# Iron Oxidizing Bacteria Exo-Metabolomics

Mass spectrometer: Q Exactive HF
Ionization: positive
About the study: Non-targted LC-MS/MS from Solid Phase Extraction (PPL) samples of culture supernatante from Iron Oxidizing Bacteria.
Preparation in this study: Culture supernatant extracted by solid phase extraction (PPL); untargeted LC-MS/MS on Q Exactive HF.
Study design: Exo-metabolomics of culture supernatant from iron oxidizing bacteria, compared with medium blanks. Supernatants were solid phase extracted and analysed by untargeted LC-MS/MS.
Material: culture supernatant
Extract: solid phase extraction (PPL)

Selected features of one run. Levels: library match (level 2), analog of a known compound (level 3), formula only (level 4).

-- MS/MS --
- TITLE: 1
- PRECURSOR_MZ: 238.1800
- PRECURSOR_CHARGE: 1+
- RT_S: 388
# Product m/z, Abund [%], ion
69.0705, 13, C5H9+
79.0548, 2, 
84.0813, 26, C5H10N+
86.0969, 100, C5H12N+
107.0859, 8, C8H11+
112.0759, 30, C6H10NO+
125.0963, 7, C8H13O+
135.0806, 3, 
153.0911, 5, C9H13O2+
154.1227, 2, 
210.1852, 22, C13H24NO+
238.1799, 48, C14H24NO2+ (precursor)
Interpretation: Composition C14H24NO2+; not identified further.

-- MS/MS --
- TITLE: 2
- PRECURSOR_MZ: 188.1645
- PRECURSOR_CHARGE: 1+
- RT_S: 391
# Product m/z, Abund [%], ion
55.0549, 6, C4H7+
72.0450, 100, C3H6NO+
83.0861, 3, 
97.1016, 8, C7H13+
114.0916, 7, C6H12NO+
144.0808, 4, 
170.0600, 15, 
170.1539, 28, C10H20NO+
188.1644, 24, C10H22NO2+ (precursor)
Interpretation: Ion C10H22NO2+, likely [M+H]+ of C10H21NO2; structure open.

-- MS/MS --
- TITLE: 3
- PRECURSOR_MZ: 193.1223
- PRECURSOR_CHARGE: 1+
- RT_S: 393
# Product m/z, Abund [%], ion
55.0549, 4, 
67.0549, 5, C5H7+
69.0705, 4, 
79.0548, 5, C6H7+
81.0704, 10, C6H9+
91.0547, 24, C7H7+
93.0703, 6, C7H9+
95.0496, 9, C6H7O+
95.0860, 7, C7H11+
105.0702, 35, C8H9+
107.0859, 3, 
109.0651, 7, C7H9O+
119.0857, 16, C9H11+
131.0856, 6, C10H11+
133.1012, 100, C10H13+
137.0597, 5, C8H9O2+
147.1168, 25, C11H15+
151.0753, 4, C9H11O2+
151.1118, 5, C10H15O+
165.1274, 3, 
175.1118, 11, C12H15O+
193.1223, 21, C12H17O2+ (precursor)
Interpretation: Composition C12H17O2+; not identified further.

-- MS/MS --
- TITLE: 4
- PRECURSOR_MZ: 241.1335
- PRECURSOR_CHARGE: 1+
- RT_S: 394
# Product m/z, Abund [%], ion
106.0654, 4, 
120.0445, 15, C7H6NO+
128.0529, 3, 
134.0601, 100, C8H8NO+
241.1336, 22, C15H17N2O+ (precursor)
Interpretation: Ion C15H17N2O+, likely [M+H]+ of C15H16N2O; structure open. Likely class: Benzene and substituted derivatives.
Structure candidates for C15H16N2O [M+H]+, most likely first: bis[4-(methylamino)phenyl]methanone, CNc1ccc(C(=O)c2ccc(NC)cc2)cc1, p=0.46; 1,3-Dimethyl-1,3-diphenylurea, CN(C(=O)N(C)c1ccccc1)c1ccccc1, p=0.04; other, p=0.50

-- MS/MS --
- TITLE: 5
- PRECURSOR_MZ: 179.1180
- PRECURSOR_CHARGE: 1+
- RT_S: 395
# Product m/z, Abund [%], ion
59.0497, 2, 
72.0450, 92, C3H6NO+
81.0340, 3, 
95.0859, 2, 
106.0654, 21, C7H8N+
119.0857, 3, 
121.1013, 3, 
134.0601, 100, C8H8NO+
161.1325, 2, 
164.0404, 4, 
179.1183, 6, C10H15N2O+ (precursor)
Interpretation: Composition C10H15N2O+; not identified further. Likely class: Benzene and substituted derivatives.

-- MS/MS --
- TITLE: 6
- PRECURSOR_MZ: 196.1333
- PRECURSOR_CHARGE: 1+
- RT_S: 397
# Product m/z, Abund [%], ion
55.0548, 7, C4H7+
57.0340, 7, C3H5O+
72.0450, 17, C3H6NO+
80.9452, 7, 
83.0496, 7, C5H7O+
83.0860, 9, C6H11+
84.0449, 8, C4H6NO+
109.0651, 100, C7H9O+
110.9900, 12, 
111.0806, 18, C7H11O+
112.0759, 12, C6H10NO+
116.9663, 8, 
123.0805, 9, C8H11O+
130.9817, 7, 
138.0370, 31, 
140.1068, 14, C8H14NO+
144.9979, 10, 
167.0532, 10, 
167.9934, 14, 
168.1382, 33, C10H18NO+
172.9919, 25, 
196.1329, 45, C11H18NO2+ (precursor)
Interpretation: Composition C11H18NO2+; not identified further.

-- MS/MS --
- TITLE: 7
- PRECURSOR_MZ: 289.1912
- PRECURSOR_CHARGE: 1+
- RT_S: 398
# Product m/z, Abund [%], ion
67.0550, 4, C5H7+
69.0705, 5, C5H9+
72.0450, 14, C3H6NO+
81.0706, 5, C6H9+
93.0704, 6, C7H9+
95.0861, 5, C7H11+
107.0859, 5, C8H11+
119.0863, 4, 
132.0574, 6, 
135.0807, 3, 
142.1227, 4, 
143.1266, 3, 
145.1015, 4, C11H13+
154.1226, 35, C9H16NO+
176.1073, 14, C11H14NO+
181.0164, 8, 
182.1177, 100, C10H16NO2+
204.0673, 3, 
204.1018, 25, C12H14NO2+
227.9948, 4, 
244.0423, 5, 
271.1703, 4, 
Interpretation: Ion C17H25N2O2+, likely [M+H]+ of C17H24N2O2; structure open.
Structure candidates for C17H24N2O2 [M+H]+, most likely first: N-methyl-5-oxo-N-phenyl-5-piperidin-1-ylpentanamide, CN(C(=O)CCCC(=O)N1CCCCC1)c1ccccc1, p=0.28; N-cyclopentyl-N'-methyl-N'-phenylpentanediamide, CN(C(=O)CCCC(=O)NC1CCCC1)c1ccccc1, p=0.06; other, p=0.66

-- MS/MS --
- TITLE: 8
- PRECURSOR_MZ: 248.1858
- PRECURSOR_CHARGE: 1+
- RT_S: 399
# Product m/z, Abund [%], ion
57.0342, 2, 
57.0705, 100, C4H9+
62.0242, 4, CH4NO2+
100.0761, 13, C5H10NO+
118.0864, 19, C5H12NO2+
156.1383, 43, C9H18NO+
174.1488, 62, C9H20NO2+
207.1017, 2, 
230.1750, 21, C12H24NO3+
Interpretation: Ion C12H26NO4+, likely [M+H]+ of C12H25NO4; structure open. Likely class: Glycerolipids.

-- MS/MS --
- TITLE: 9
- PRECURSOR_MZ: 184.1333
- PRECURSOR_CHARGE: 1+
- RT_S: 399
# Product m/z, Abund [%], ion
55.0549, 31, C4H7+
57.0706, 3, C4H9+
69.0340, 2, 
69.0706, 7, C5H9+
71.0496, 2, 
72.0450, 12, C3H6NO+
83.0863, 2, 
86.0970, 6, C5H12N+
112.0760, 27, C6H10NO+
126.1280, 2, 
128.0527, 2, 
128.0708, 2, 
128.1434, 4, C8H18N+
130.0864, 60, C6H12NO2+
139.0213, 3, 
141.0170, 2, 
150.0007, 2, 
155.9740, 3, 
156.1382, 3, C9H18NO+
165.9780, 25, 
166.9807, 3, 
184.1332, 100, C10H18NO2+ (precursor)
Interpretation: Composition C10H18NO2+; not identified further.

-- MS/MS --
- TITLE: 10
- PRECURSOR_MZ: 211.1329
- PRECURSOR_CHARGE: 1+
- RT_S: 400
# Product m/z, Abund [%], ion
57.0705, 31, C4H9+
67.0549, 23, C5H7+
69.0705, 20, C5H9+
70.0658, 22, 
81.0704, 34, C6H9+
85.0653, 47, C5H9O+
86.0969, 32, 
91.0546, 36, C7H7+
93.0703, 17, C7H9+
95.0496, 25, C6H7O+
95.0859, 21, C7H11+
105.0702, 40, C8H9+
109.0651, 32, C7H9O+
123.0807, 26, C8H11O+
133.1012, 100, C10H13+
147.1168, 40, C11H15+
151.1117, 68, C10H15O+
165.1274, 29, C11H17O+
169.0860, 21, C9H13O3+
175.1119, 16, C12H15O+
193.1221, 30, C12H17O2+
211.1306, 18, 
Interpretation: Level 2: Jasmonic acid | C12H18O3 | [M+H]+ | CCC=CCC1C(=O)CCC1CC(=O)O. Compound class: Lipids and lipid-like molecules > Fatty Acyls.

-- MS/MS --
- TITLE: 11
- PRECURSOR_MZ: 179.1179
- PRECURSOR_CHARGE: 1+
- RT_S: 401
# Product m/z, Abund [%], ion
59.0498, 3, 
72.0450, 100, C3H6NO+
81.0340, 2, 
95.0858, 2, 
106.0654, 20, C7H8N+
119.0856, 4, 
134.0600, 97, C8H8NO+
164.0396, 4, 
179.1186, 5, C10H15N2O+ (precursor)
Interpretation: Composition C10H15N2O+; not identified further. Likely class: Benzene and substituted derivatives.

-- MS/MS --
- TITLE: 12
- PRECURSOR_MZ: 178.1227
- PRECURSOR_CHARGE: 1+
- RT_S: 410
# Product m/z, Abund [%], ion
57.0705, 2, 
71.0498, 8, C4H7O+
84.0812, 3, 
88.0220, 30, 
93.0577, 2, 
94.0656, 11, C6H8N+
108.0811, 99, C7H10N+
122.0094, 7, 
178.1226, 100, C11H16NO+ (precursor)
Interpretation: Ion C11H16NO+, likely [M+H]+ of C11H15NO; structure open. Likely class: Benzene and substituted derivatives.

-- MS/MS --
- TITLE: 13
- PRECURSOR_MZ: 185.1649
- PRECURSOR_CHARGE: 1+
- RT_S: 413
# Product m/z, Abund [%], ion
69.0705, 21, C5H9+
72.0450, 14, C3H6NO+
100.0761, 51, C5H10NO+
112.0760, 100, C6H10NO+
185.1649, 7, C10H21N2O+ (precursor)
Interpretation: Composition C10H21N2O+; not identified further.

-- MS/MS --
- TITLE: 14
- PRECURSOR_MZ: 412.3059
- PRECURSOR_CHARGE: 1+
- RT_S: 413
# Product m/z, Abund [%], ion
69.0705, 2, 
74.0970, 10, C4H12N+
84.0812, 9, C5H10N+
86.0969, 100, C5H12N+
99.0808, 2, 
109.0652, 17, C7H9O+
112.0760, 6, C6H10NO+
123.0807, 4, C8H11O+
127.0753, 2, 
217.0381, 3, 
224.2009, 3, 
250.2170, 5, C16H28NO+
252.1955, 2, 
280.2258, 2, 
304.2265, 3, 
358.2737, 5, 
376.2844, 12, 
394.2961, 3, 
412.3022, 2, C23H42NO5+ (precursor)
Interpretation: Ion C23H42NO5+, likely [M+H]+ of C23H41NO5; structure open.

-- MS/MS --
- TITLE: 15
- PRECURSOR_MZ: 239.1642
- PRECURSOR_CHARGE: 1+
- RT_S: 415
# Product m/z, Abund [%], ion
55.0550, 30, C4H7+
67.0549, 52, C5H7+
71.0862, 93, C5H11+
79.0548, 36, C6H7+
81.0704, 41, C6H9+
91.0547, 37, C7H7+
93.0704, 39, C7H9+
95.0860, 87, C7H11+
97.0652, 32, C6H9O+
99.0809, 82, C6H11O+
105.0702, 38, C8H9+
109.1016, 34, C8H13+
111.0444, 43, C6H7O2+
119.0858, 90, C9H11+
123.0806, 41, C8H11O+
133.1013, 44, C10H13+
137.0962, 46, C9H13O+
175.1482, 58, C13H19+
177.1275, 87, C12H17O+
193.1588, 87, C13H21O+
221.1537, 100, C14H21O2+
239.1636, 65, C14H23O3+ (precursor)
Interpretation: Composition C14H23O3+; not identified further.

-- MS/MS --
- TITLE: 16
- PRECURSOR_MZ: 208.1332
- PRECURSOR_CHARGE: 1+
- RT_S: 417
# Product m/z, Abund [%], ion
69.0705, 19, C5H9+
71.0860, 10, C5H11+
92.0499, 20, C6H6N+
94.0656, 70, C6H8N+
95.0496, 3, 
97.0651, 3, 
120.0445, 100, C7H6NO+
123.0443, 4, 
134.0602, 4, 
148.1117, 2, 
152.0708, 5, C8H10NO2+
162.1267, 3, 
163.0756, 7, C10H11O2+
190.1227, 27, C12H16NO+
190.1595, 3, 
208.1331, 27, C12H18NO2+ (precursor)
Interpretation: Composition C12H18NO2+; not identified further. Likely class: Benzene and substituted derivatives.

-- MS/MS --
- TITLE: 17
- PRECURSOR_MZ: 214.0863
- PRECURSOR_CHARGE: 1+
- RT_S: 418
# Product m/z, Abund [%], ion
57.0706, 2, 
153.9776, 2, 
158.0964, 14, C11H12N+
168.0805, 4, C12H10N+
171.0677, 3, 
181.9729, 17, 
186.0415, 3, 
186.0913, 100, C12H12NO+
196.0761, 5, C13H10NO+
214.0863, 67, C13H12NO2+ (precursor)
Interpretation: Composition C13H12NO2+; not identified further.

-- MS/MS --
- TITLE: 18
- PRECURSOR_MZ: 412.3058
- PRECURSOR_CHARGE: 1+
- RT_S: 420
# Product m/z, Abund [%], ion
69.0705, 3, 
74.0971, 11, C4H12N+
84.0813, 9, C5H10N+
86.0970, 100, C5H12N+
109.0651, 18, C7H9O+
112.0760, 5, C6H10NO+
123.0805, 5, C8H11O+
154.1221, 2, 
224.2012, 4, 
250.2169, 5, C16H28NO+
280.2276, 2, 
304.2270, 3, 
358.2743, 5, C23H36NO2+
376.2843, 11, 
394.2944, 4, 
412.3061, 2, C23H42NO5+ (precursor)
Interpretation: Ion C23H42NO5+, likely [M+H]+ of C23H41NO5; structure open.

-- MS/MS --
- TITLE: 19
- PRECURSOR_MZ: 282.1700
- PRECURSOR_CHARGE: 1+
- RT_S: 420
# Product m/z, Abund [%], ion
72.0450, 69, C3H6NO+
81.0705, 5, C6H9+
93.0703, 4, 
107.0857, 5, C8H11+
109.0287, 8, C6H5O2+
112.0757, 4, C6H10NO+
121.1010, 4, 
124.0759, 4, 
125.0232, 6, C6H5O3+
135.1169, 9, C10H15+
138.0372, 4, 
145.1012, 13, C11H13+
152.0705, 11, C8H10NO2+
163.1116, 33, C11H15O+
173.0958, 6, C12H13O+
175.1111, 5, 
191.1062, 10, 
221.1171, 6, C13H17O3+
236.1643, 33, C14H22NO2+
241.1346, 5, 
264.1594, 100, C15H22NO3+
282.1733, 7, C15H24NO4+ (precursor)
Interpretation: Composition C15H24NO4+; not identified further.

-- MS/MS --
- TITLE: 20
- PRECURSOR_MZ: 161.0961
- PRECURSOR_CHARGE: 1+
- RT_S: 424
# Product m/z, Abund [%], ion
72.0450, 7, 
73.0483, 4, 
91.0547, 6, C7H7+
105.0702, 7, C8H9+
119.0857, 21, C9H11+
133.0648, 100, C9H9O+
133.1015, 6, C10H13+
136.0462, 3, 
137.9869, 5, 
143.0856, 5, C11H11+
161.0960, 91, C11H13O+ (precursor)
Interpretation: Composition C11H13O+; not identified further. Possibly formed in the source.
